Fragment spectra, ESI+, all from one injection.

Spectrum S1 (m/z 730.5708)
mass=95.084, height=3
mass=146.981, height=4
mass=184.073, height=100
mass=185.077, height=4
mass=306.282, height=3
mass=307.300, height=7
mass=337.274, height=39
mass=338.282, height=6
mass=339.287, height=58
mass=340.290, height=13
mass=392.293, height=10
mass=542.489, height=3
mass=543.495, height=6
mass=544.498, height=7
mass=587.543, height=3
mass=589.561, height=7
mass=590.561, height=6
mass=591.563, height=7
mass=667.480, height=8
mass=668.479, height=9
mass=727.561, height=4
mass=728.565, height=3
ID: Ion formula C41H81NO7P+; adduct and structure open. Likely class: Glycerophospholipids. Retention 9.7 min.

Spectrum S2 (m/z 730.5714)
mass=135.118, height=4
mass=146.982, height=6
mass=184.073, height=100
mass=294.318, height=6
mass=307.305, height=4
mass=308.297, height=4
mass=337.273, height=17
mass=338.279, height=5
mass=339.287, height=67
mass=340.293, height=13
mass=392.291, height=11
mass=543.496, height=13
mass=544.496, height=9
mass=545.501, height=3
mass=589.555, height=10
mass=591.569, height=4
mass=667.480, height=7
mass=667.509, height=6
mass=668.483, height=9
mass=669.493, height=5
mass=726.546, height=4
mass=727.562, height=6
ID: Ion formula C41H81NO7P+; adduct and structure open. Likely class: Glycerophospholipids. Retention 9.2 min.

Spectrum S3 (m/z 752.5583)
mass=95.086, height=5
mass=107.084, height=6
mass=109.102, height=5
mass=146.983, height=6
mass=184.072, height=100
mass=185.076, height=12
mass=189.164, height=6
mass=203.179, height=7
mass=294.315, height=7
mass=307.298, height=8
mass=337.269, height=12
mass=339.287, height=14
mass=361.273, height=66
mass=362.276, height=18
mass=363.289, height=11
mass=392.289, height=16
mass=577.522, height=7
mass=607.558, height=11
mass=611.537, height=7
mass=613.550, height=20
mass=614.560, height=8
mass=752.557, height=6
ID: Ion formula C43H79NO7P+; adduct and structure open. Likely class: Glycerophospholipids. Retention 8.5 min.

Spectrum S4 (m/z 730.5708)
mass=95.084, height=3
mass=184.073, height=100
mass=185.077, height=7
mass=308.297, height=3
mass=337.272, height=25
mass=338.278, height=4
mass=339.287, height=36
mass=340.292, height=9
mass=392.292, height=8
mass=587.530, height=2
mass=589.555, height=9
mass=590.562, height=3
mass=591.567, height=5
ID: Ion formula C41H81NO7P+; adduct and structure open. Likely class: Glycerophospholipids. Retention 8.7 min.

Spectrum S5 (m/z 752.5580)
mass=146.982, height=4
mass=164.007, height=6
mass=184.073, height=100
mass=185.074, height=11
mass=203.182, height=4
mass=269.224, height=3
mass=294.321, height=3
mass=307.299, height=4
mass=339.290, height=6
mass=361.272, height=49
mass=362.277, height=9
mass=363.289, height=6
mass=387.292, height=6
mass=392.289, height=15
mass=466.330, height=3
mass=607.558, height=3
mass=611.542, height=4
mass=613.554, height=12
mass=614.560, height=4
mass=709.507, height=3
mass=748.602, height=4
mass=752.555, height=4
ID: Ion formula C43H79NO7P+; adduct and structure open. Likely class: Glycerophospholipids. Retention 9.0 min.

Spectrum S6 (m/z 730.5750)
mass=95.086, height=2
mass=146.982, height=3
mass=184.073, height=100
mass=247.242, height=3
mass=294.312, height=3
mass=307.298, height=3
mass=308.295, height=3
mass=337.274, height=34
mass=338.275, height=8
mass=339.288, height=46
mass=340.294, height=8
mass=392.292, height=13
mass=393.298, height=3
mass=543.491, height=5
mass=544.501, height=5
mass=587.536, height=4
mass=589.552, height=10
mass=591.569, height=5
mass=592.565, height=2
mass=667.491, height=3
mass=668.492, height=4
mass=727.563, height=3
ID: Ion formula C41H81NO7P+; adduct and structure open. Likely class: Glycerophospholipids. Retention 9.9 min.

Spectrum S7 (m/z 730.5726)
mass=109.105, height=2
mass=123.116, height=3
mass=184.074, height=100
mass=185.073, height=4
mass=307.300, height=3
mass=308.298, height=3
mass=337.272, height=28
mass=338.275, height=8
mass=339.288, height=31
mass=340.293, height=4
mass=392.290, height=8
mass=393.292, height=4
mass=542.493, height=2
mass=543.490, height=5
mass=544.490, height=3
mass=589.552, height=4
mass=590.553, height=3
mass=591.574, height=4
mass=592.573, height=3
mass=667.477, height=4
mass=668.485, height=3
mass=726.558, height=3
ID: Main product ions: 339.288 C21H39O3+, 337.272 C21H37O3+. Ion formula C41H81NO7P+; adduct and structure open. Likely class: Glycerophospholipids. Retention 9.8 min.

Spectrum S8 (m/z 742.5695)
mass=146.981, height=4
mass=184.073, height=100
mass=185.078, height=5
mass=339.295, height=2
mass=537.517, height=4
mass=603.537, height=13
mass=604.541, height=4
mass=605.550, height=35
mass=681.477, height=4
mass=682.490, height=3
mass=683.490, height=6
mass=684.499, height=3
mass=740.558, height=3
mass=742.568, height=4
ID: Peaks explained: 605.550 C39H73O4+, 603.537 C39H71O4+. Likely formula C42H80NO7P ([M+H]+, ion C42H81NO7P+). Retention 8.4 min.

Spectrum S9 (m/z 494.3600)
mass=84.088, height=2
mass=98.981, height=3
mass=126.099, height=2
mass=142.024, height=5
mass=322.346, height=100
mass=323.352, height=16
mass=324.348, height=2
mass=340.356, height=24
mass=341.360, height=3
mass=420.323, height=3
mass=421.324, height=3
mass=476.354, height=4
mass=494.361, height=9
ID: Level 3: C25H52NO6P | [M+H]+ | LPE O-20:1 or isomer. Retention 8.3 min.

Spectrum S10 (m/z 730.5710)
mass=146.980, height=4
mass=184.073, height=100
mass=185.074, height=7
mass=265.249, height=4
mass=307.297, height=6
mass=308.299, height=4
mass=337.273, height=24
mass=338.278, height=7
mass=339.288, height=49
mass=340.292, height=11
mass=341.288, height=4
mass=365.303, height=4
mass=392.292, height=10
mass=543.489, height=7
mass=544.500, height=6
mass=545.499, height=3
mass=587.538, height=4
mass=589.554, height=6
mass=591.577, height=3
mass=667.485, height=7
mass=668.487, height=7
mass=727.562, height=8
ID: Main product ions: 589.554 C39H73O3+, 543.489 C33H68O3P+, 365.303 C23H41O3+, 339.288 C21H39O3+, 337.273 C21H37O3+, 307.297 C21H39O+. Ion formula C41H81NO7P+; adduct and structure open. Retention 9.2 min.

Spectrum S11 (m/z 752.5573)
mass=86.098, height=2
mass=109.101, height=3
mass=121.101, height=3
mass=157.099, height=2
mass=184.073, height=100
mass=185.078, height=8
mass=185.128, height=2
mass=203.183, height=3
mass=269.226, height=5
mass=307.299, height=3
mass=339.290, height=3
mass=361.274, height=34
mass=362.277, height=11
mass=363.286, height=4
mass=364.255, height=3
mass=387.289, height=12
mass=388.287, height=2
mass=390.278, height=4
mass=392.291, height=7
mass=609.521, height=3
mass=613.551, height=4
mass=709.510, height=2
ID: Ion formula C43H79NO7P+; adduct and structure open. Likely class: Glycerophospholipids. Retention 9.4 min.

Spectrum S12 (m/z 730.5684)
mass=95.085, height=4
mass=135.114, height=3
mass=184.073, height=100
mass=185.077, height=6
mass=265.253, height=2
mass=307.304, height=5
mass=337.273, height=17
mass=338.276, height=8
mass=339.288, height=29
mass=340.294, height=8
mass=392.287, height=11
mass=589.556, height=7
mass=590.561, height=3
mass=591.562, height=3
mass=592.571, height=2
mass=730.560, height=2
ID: Ion formula C41H81NO7P+; adduct and structure open. Likely class: Glycerophospholipids. Retention 8.6 min.

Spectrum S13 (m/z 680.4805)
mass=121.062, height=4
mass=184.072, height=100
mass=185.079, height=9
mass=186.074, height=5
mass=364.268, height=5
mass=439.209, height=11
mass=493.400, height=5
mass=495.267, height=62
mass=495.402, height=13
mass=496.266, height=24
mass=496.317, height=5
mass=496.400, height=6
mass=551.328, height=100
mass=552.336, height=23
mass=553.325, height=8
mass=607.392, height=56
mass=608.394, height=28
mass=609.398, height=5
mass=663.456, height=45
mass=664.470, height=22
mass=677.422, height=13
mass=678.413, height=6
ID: Fragment formulas: 607.392 C38H56O4P+, 551.328 C34H48O4P+, 495.267 C30H40O4P+. Ion formula C42H67NO4P+; adduct and structure open. Retention 8.6 min.

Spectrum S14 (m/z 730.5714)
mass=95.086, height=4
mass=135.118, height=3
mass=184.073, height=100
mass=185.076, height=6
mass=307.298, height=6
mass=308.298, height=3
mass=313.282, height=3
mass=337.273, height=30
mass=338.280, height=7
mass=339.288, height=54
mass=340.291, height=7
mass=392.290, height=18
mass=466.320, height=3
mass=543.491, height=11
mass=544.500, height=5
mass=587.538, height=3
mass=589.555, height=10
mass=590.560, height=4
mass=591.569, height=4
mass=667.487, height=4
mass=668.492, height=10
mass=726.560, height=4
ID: Peaks explained: 589.555 C39H73O3+, 543.491 C33H68O3P+, 392.290 C20H43NO4P+, 339.288 C21H39O3+, 338.280 C17H41NO3P+, 337.273 C21H37O3+. Ion formula C41H81NO7P+; adduct and structure open. Likely class: Glycerophospholipids. Retention 9.7 min.

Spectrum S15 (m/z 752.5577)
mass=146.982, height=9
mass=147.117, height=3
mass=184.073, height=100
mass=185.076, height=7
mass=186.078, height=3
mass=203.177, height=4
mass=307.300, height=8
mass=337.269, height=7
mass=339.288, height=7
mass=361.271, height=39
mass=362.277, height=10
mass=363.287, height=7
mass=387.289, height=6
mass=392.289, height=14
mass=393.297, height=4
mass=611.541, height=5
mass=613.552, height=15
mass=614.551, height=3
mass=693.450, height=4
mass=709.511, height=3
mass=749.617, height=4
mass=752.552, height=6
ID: Main product ions: 613.552 C41H73O3+, 361.271 C23H37O3+, 339.288 C21H39O3+, 307.300 C21H39O+. Ion formula C43H79NO7P+; adduct and structure open. Likely class: Glycerophospholipids. Retention 9.0 min.

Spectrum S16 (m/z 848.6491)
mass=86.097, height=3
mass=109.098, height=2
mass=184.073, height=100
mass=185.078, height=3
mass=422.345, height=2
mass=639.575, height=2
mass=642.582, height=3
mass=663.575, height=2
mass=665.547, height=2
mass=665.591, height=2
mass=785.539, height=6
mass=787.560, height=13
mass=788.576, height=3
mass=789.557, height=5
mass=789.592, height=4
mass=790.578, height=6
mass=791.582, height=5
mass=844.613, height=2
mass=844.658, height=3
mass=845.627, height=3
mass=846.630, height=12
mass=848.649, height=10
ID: Level 3: PC O-42:6 | C50H90NO7P | [M+H]+. Retention 9.0 min.

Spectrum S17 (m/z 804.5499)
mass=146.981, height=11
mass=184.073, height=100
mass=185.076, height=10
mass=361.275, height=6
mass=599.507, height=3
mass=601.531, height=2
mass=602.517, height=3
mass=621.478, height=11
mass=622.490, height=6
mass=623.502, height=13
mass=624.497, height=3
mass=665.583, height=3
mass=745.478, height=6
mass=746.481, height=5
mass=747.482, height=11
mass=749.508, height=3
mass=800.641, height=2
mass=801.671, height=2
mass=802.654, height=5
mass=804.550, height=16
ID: [M+H]+ of PC 38:7, C46H78NO8P. Retention 9.2 min.

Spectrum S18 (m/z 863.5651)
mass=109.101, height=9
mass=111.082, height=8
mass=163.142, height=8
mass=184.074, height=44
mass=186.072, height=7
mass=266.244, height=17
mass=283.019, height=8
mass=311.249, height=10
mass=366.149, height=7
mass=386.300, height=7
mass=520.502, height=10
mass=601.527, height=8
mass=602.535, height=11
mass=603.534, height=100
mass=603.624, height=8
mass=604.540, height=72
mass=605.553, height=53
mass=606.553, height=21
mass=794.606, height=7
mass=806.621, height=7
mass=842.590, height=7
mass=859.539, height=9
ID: Unassigned. Retention 8.8 min.

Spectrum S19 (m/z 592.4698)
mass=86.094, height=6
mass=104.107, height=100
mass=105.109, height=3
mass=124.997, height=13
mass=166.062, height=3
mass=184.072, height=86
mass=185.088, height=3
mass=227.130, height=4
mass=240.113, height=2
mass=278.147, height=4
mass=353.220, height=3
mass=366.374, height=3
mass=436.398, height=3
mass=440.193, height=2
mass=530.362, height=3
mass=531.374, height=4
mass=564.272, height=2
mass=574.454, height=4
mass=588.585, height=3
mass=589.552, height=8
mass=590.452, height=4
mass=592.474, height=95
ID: C32H66NO6P, [M+H]+: LPC O-24:1 or an isomer (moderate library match). The chain is known only by its carbons and double bonds. (ether lysophosphatidylcholine). Retention 9.6 min.

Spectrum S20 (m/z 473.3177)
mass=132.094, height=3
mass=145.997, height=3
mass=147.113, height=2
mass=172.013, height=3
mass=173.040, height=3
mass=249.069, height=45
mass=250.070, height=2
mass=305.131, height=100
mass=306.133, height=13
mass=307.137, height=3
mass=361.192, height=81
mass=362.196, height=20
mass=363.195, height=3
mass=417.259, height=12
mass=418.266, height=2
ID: Likely formula C29H45O3P ([M+H]+, ion C29H46O3P+). Likely class: Benzene and substituted derivatives. Retention 9.8 min.
Possible structures for C29H45O3P [M+H]+ (probability): CC(C)(C)c1ccc(OP(C)(=O)Oc2ccc(C(C)(C)C)cc2C(C)(C)C)c(C(C)(C)C)c1 (25%); bis(2,4-ditert-butylphenyl) methyl phosphite, COP(Oc1ccc(C(C)(C)C)cc1C(C)(C)C)Oc1ccc(C(C)(C)C)cc1C(C)(C)C (14%); Cc1cc(C(C)(C)C)c(OP(O)Oc2ccc(C(C)(C)C)cc2C(C)(C)C)c(C(C)(C)C)c1 (11%); other (50%)

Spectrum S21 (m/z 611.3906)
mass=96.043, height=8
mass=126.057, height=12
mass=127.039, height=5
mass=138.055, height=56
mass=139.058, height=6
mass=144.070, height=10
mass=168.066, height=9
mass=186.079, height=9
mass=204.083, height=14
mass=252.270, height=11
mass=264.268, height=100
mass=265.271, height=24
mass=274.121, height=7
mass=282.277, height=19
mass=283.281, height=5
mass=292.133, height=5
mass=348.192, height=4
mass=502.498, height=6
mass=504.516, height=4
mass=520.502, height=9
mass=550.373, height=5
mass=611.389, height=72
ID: Not annotated. Retention 8.5 min.

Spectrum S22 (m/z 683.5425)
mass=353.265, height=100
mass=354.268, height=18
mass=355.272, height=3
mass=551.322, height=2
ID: Ion formula C38H76NaO8+; adduct and structure open. Retention 8.4 min.

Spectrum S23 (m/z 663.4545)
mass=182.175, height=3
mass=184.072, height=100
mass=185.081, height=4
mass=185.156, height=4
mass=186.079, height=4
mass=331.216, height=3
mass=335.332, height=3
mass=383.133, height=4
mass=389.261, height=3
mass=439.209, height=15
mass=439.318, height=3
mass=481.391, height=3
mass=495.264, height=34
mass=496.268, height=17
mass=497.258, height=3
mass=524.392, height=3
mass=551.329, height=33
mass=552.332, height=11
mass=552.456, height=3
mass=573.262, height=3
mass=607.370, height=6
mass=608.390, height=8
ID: No confident match or formula. Retention 9.3 min.

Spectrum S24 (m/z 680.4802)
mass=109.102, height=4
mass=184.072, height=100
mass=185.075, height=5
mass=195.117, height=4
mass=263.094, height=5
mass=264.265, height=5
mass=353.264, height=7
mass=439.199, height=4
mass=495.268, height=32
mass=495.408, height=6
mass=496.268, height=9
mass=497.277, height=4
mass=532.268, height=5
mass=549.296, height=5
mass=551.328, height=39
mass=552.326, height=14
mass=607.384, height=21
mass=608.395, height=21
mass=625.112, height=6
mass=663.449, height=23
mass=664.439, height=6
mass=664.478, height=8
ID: Assigned ions: 551.328 C34H48O4P+, 495.268 C30H40O4P+. Ion formula C42H67NO4P+; adduct and structure open. Retention 8.3 min.

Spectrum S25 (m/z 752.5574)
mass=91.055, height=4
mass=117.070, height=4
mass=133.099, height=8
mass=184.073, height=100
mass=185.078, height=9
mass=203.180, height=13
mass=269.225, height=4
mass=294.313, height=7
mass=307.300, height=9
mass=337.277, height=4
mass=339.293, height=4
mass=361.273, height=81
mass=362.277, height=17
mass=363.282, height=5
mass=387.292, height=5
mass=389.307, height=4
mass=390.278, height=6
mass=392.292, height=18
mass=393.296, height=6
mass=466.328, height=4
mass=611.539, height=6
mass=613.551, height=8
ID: Ion formula C41H80NNaO7P+; adduct and structure open. Likely class: Glycerophospholipids. This ion alone may not settle the call. Retention 9.9 min.

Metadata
Organism or sample type: Homo sapiens
Mass spectrometer: maXis
Clinical group: cystic fibrosis
Material: sputum
Extract: ethyl acetate and methanol
Method: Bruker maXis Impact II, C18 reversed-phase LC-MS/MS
Dataset: Longitudinal CF Sputum Samples
Tags: Cystic Fibrosis
